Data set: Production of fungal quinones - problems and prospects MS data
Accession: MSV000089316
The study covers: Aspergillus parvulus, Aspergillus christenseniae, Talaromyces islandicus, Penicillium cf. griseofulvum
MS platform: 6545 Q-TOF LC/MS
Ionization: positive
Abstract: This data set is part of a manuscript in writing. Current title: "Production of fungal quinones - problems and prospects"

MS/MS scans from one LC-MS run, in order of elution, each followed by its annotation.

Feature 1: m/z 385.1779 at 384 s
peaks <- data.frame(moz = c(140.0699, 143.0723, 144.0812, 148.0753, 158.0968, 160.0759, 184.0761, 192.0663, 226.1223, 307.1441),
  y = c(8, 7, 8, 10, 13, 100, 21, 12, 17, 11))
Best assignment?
Likely formula C21H24N2O5 ([M+H]+, ion C21H25N2O5+).
Peak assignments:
140.0699: C7H10NO2+
144.0812: C10H10N+
148.0753: C9H10NO+
158.0968: C11H12N+
160.0759: C10H10NO+
184.0761: C12H10NO+
192.0663: C10H10NO3+
226.1223: C15H16NO+
307.1441: C19H19N2O2+

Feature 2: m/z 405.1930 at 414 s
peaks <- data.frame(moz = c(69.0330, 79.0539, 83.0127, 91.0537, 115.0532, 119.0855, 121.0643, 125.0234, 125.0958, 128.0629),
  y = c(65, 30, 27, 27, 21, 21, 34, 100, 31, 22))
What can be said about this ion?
The ion is C22H29O7+. Possibly formed in the source.
Peak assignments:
69.0330: C4H5O+
79.0539: C6H7+
83.0127: C4H3O2+
91.0537: C7H7+
115.0532: C9H7+
119.0855: C9H11+
121.0643: C8H9O+
125.0234: C6H5O3+
125.0958: C8H13O+

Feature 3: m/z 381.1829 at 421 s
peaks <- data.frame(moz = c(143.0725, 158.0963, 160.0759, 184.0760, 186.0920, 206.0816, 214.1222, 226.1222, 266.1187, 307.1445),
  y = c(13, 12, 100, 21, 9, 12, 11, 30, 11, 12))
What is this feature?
Likely formula C22H24N2O4 ([M+H]+, ion C22H25N2O4+).
Peak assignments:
143.0725: C10H9N+•
158.0963: C11H12N+
160.0759: C10H10NO+
184.0760: C12H10NO+
186.0920: C12H12NO+
206.0816: C11H12NO3+
214.1222: C14H16NO+
226.1222: C15H16NO+
307.1445: C19H19N2O2+

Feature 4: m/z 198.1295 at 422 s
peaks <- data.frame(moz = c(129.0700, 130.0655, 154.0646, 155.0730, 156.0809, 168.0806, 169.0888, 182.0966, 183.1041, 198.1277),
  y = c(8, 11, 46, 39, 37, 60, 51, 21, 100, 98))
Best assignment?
The ion is C14H16N+.
Peak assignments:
129.0700: C10H9+
130.0655: C9H8N+
154.0646: C11H8N+
155.0730: C11H9N+•
156.0809: C11H10N+
168.0806: C12H10N+
169.0888: C12H11N+•
182.0966: C13H12N+
183.1041: C13H13N+•
198.1277: C14H16N+ (precursor)

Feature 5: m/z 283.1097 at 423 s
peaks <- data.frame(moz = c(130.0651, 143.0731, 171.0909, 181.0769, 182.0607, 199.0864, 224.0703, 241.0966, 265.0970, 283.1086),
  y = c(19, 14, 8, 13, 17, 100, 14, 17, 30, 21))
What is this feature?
The ion is C16H15N2O3+.
Peak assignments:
130.0651: C9H8N+
143.0731: C10H9N+•
171.0909: C11H11N2+
182.0607: C12H8NO+
199.0864: C12H11N2O+
224.0703: C14H10NO2+
241.0966: C14H13N2O2+
265.0970: C16H13N2O2+
283.1086: C16H15N2O3+ (precursor)

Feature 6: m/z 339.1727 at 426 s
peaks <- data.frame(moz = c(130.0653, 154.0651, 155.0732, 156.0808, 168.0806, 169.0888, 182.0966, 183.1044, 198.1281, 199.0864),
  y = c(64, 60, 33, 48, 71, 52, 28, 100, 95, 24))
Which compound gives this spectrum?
Likely formula C20H22N2O3 ([M+H]+, ion C20H23N2O3+).
Candidates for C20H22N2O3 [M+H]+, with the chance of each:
CC(=O)C1=C(O)C(Cc2c[nH]c3cccc(CC=C(C)C)c23)N=C1O (0.30)
CC(O)=C1C(=O)C2C3C4CNc5cccc(c54)CC3C(C)(C)N2C1=O (0.15)
CC(=O)C1=C(O)C2c3c[nH]c4cccc(c34)CC2C(C)(C)N(C)C1=O (0.06)
none of these (0.49)
Peak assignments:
130.0653: C9H8N+
154.0651: C11H8N+
155.0732: C11H9N+•
156.0808: C11H10N+
168.0806: C12H10N+
169.0888: C12H11N+•
182.0966: C13H12N+
183.1044: C13H13N+•
198.1281: C14H16N+
199.0864: C12H11N2O+

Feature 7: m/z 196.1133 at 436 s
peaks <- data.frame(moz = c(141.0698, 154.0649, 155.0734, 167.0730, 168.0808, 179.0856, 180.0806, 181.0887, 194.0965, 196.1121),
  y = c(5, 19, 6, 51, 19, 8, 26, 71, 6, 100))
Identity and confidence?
The ion is C14H14N+.
Peak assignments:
141.0698: C11H9+
154.0649: C11H8N+
167.0730: C12H9N+•
168.0808: C12H10N+
179.0856: C14H11+
180.0806: C13H10N+
181.0887: C13H11N+•
196.1121: C14H14N+ (precursor)

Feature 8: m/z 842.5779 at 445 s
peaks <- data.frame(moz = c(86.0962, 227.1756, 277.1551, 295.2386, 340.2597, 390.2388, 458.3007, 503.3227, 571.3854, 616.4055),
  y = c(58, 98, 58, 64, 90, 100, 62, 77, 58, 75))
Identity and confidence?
Likely formula C45H75N7O8 ([M+H]+, ion C45H76N7O8+). Class: Carboxylic acids and derivatives.
Peak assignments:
86.0962: C5H12N+
227.1756: C12H23N2O2+
277.1551: C15H21N2O3+
295.2386: C17H31N2O2+
340.2597: C18H34N3O3+
571.3854: C32H51N4O5+
616.4055: C33H54N5O6+

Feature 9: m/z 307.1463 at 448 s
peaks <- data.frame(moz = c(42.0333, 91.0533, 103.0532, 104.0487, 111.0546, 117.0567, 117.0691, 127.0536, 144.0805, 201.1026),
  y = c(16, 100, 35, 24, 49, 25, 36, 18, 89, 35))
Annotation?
Likely formula C19H18N2O2 ([M+H]+, ion C19H19N2O2+).
Candidates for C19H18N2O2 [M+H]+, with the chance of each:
COc1nc(Cc2ccccc2)c(=O)[nH]c1Cc1ccccc1 (0.36)
Cn1c(Cc2ccccc2)c(O)nc(Cc2ccccc2)c1=O (in silico) (0.04)
none of these (0.60)
Peak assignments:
42.0333: C2H4N+
91.0533: C7H7+
103.0532: C8H7+
104.0487: C7H6N+
111.0546: C5H7N2O+
117.0567: C8H7N+•
117.0691: C9H9+
127.0536: C10H7+
144.0805: C10H10N+
201.1026: C12H13N2O+

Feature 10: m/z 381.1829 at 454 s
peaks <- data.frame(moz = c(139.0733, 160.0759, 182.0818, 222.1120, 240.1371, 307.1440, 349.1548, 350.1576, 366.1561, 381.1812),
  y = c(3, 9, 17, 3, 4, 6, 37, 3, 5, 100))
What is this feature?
Likely formula C22H24N2O4 ([M+H]+, ion C22H25N2O4+).
Peak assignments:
160.0759: C10H10NO+
182.0818: C9H12NO3+
222.1120: C12H16NO3+
240.1371: C16H18NO+
307.1440: C19H19N2O2+
349.1548: C21H21N2O3+
366.1561: C21H22N2O4+•
381.1812: C22H25N2O4+ (precursor)

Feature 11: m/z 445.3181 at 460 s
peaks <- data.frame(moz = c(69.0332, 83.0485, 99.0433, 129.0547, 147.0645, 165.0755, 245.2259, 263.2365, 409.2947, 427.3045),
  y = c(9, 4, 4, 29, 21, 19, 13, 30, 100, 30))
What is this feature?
Likely formula C24H44O7 ([M+H]+, ion C24H45O7+).
Peak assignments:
69.0332: C4H5O+
99.0433: C5H7O2+
129.0547: C6H9O3+
147.0645: C6H11O4+
165.0755: C6H13O5+
263.2365: C18H31O+
409.2947: C24H41O5+
427.3045: C24H43O6+

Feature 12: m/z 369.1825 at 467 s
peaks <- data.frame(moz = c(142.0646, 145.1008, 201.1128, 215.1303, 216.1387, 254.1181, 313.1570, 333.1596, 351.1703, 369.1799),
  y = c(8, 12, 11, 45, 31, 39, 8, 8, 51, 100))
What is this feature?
Likely formula C21H24N2O4 ([M+H]+, ion C21H25N2O4+).
Peak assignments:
142.0646: C10H8N+
145.1008: C11H13+
201.1128: C10H17O4+
215.1303: C14H17NO+•
216.1387: C14H18NO+
254.1181: C16H16NO2+
333.1596: C21H21N2O2+
351.1703: C21H23N2O3+
369.1799: C21H25N2O4+ (precursor)

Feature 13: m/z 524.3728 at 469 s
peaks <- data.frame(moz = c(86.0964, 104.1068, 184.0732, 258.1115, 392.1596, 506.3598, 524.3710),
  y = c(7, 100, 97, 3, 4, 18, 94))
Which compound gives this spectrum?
LPC 18:0, C26H54NO7P, [M+H]+; lysophosphatidylcholine by its class-specific fragments. The spectrum gives chain length, not branching or attachment site.
Peak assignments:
86.0964: C5H12N+
104.1068: C5H14NO+
184.0732: C5H15NO4P+
506.3598: C26H53NO6P+
524.3710: C26H55NO7P+ (precursor)

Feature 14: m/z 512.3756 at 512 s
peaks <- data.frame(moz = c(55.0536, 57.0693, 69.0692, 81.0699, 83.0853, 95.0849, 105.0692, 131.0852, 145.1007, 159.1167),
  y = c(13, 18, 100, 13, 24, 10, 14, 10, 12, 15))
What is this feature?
The ion is C32H50NO4+. Class: Steroids and steroid derivatives.
Peak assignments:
55.0536: C4H7+
57.0693: C4H9+
69.0692: C5H9+
81.0699: C6H9+
83.0853: C6H11+
95.0849: C7H11+
105.0692: C8H9+
131.0852: C10H11+
145.1007: C11H13+
159.1167: C12H15+

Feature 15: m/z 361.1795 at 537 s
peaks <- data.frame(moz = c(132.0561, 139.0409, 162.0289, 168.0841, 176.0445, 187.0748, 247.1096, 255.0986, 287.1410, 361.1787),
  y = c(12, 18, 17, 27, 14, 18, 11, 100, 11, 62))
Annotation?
The ion is C22H26NaO3+. This ion alone may not settle the call.
Peak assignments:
132.0561: C9H8O+•
162.0289: C7H7NaO3+•
176.0445: C8H9NaO3+•
187.0748: C12H11O2+
255.0986: C14H16NaO3+
361.1787: C22H26NaO3+ (precursor)

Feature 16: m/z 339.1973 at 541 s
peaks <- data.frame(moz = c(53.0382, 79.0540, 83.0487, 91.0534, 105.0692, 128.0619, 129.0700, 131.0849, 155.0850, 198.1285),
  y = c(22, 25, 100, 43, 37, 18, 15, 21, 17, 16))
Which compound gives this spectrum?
The ion is C22H27O3+.
Peak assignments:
53.0382: C4H5+
79.0540: C6H7+
83.0487: C5H7O+
91.0534: C7H7+
105.0692: C8H9+
128.0619: C10H8+•
129.0700: C10H9+
131.0849: C10H11+
155.0850: C12H11+

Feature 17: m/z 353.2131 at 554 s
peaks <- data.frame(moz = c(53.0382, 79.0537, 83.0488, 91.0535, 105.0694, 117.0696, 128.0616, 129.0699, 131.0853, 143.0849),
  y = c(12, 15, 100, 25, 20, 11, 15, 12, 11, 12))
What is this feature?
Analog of Drospirenone (CC12CCC(=O)C=C1C1CC1C1C2CCC2(C)C1C1CC1C21CCC(=O)O1); mass difference -14.0157, -CH2. Likely C23H28O3, observed as [M+H]+. Treat the relationship as a lead only.
Peak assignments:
53.0382: C4H5+
79.0537: C6H7+
83.0488: C5H7O+
91.0535: C7H7+
105.0694: C8H9+
117.0696: C9H9+
128.0616: C10H8+•
129.0699: C10H9+
131.0853: C10H11+
143.0849: C11H11+

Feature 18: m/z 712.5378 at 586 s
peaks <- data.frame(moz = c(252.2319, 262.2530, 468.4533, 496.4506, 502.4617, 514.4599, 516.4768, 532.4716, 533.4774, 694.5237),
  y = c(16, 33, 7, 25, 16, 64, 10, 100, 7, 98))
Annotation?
[M+H]+ of HexCer 34:3;O3, C40H73NO9.
Peak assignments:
252.2319: C16H30NO+
262.2530: C18H32N+
468.4533: C33H58N+
502.4617: C33H60NO2+
514.4599: C34H60NO2+
516.4768: C34H62NO2+
532.4716: C34H62NO3+
694.5237: C40H72NO8+

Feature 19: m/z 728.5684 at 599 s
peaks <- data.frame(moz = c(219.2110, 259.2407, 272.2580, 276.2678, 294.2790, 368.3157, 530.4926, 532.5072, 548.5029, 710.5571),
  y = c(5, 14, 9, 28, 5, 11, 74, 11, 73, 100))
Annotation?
Likely formula C41H77NO9 ([M+H]+, ion C41H78NO9+). Class: Sphingolipids.
Peak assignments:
219.2110: C16H27+
259.2407: C19H31+
272.2580: C16H34NO2+
276.2678: C19H34N+
294.2790: C19H36NO+
368.3157: C22H42NO3+
530.4926: C35H64NO2+
532.5072: C35H66NO2+
548.5029: C35H66NO3+
710.5571: C41H76NO8+

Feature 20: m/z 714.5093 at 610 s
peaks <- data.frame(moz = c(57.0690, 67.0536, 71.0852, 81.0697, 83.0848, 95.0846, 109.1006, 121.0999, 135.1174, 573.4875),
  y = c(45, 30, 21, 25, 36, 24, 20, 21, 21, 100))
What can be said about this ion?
PE 34:3, C39H72NO8P, [M+H]+; phosphatidylethanolamine by its class-specific fragments.
Peak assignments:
57.0690: C4H9+
67.0536: C5H7+
71.0852: C5H11+
81.0697: C6H9+
83.0848: C6H11+
95.0846: C7H11+
109.1006: C8H13+
121.0999: C9H13+
135.1174: C10H15+
573.4875: C37H65O4+

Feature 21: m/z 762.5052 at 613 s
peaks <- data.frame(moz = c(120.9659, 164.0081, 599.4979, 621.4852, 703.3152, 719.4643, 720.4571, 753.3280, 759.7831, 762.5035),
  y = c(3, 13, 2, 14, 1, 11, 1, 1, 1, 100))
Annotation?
Likely formula C41H74NO8P ([M+Na]+, ion C41H74NNaO8P+). Class: Glycerophospholipids.
Peak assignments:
164.0081: C2H8NNaO4P+
719.4643: C39H69NaO8P+
720.4571: C38H68NNaO8P+
762.5035: C41H74NNaO8P+ (precursor)

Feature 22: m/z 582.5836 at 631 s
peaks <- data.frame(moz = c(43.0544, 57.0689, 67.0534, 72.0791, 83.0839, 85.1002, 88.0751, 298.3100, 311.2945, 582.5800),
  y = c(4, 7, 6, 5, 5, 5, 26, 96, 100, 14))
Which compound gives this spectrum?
The ion is C37H76NO3+.
Peak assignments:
43.0544: C3H7+
57.0689: C4H9+
67.0534: C5H7+
85.1002: C6H13+
298.3100: C19H40NO+
311.2945: C20H39O2+
582.5800: C37H76NO3+ (precursor)

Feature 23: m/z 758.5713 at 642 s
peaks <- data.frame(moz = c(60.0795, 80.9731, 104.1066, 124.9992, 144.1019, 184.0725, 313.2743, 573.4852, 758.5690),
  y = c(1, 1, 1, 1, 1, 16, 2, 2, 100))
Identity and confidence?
phosphatidylcholine; PC 34:2; C42H80NO8P; [M+H]+.
Peak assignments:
60.0795: C3H10N+
80.9731: H2O3P+
124.9992: C2H6O4P+
184.0725: C5H15NO4P+
313.2743: C19H37O3+
573.4852: C37H65O4+
758.5690: C42H81NO8P+ (precursor)

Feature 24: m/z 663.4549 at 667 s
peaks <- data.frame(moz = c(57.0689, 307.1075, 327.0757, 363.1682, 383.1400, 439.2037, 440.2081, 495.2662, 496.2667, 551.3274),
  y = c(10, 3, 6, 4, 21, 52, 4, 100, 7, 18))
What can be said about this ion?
The ion is C42H64O4P+. Class: Organic phosphoric acids and derivatives.
Peak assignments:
57.0689: C4H9+
327.0757: C18H16O4P+
383.1400: C22H24O4P+
439.2037: C26H32O4P+
495.2662: C30H40O4P+
551.3274: C34H48O4P+

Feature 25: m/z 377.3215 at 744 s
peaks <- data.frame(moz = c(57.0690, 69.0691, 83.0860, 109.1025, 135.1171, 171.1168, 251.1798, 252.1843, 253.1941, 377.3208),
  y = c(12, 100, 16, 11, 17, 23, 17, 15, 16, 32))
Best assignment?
The ion is C28H41+. Class: Steroids and steroid derivatives.
Candidates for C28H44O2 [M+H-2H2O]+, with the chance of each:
CC(C)C(C)C=CC(C)C1CC=C2C3=C(CCC21C)C1(C)CCC(O)CC1(O)CC3 (in silico) (0.09)
5,6-Epoxyergosterol, CC(C)C(C)C=CC(C)C1CCC2C3=CC4OC45CC(O)CCC5(C)C3CCC21C (0.07)
CC(C)C(C)C=CC(C)C1CCC2C3=CC(O)C4CC(O)CCC4(C)C3=CCC21C (in silico) (0.03)
none of these (0.81)
Peak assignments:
57.0690: C4H9+
69.0691: C5H9+
83.0860: C6H11+
135.1171: C10H15+
171.1168: C13H15+
251.1798: C19H23+
253.1941: C19H25+
377.3208: C28H41+ (precursor)
